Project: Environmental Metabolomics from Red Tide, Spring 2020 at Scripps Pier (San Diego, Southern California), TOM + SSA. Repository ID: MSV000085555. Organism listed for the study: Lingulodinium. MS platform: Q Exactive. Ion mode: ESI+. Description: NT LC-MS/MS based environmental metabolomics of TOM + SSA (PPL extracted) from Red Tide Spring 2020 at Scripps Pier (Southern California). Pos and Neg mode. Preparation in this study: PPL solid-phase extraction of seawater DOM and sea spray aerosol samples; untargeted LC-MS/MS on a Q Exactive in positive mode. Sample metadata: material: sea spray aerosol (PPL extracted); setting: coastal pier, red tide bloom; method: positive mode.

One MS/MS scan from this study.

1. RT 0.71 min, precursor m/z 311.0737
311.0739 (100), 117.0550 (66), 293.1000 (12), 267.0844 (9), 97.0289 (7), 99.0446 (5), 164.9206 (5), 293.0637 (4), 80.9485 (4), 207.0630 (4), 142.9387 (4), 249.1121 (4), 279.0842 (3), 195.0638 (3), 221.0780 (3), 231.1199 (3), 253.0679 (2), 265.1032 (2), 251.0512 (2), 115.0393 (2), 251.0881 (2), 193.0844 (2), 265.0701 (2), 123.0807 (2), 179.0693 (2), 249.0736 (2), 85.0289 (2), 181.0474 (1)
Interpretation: Ion formula C12H16NaO8+; adduct and structure open.
Fragment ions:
  97.0289 C5H5O2+
  99.0446 C5H7O2+
  117.0550 C5H9O3+ loss of C7H7NaO5
  195.0638 C8H12NaO4+ loss of C4H4O4
  207.0630 C9H12NaO4+ loss of C3H4O4
  221.0780 C10H14NaO4+ loss of C2H2O4
  267.0844 C11H16NaO6+ loss of CO2
  293.0637 C12H14NaO7+ loss of H2O
  311.0739 C12H16NaO8+ precursor
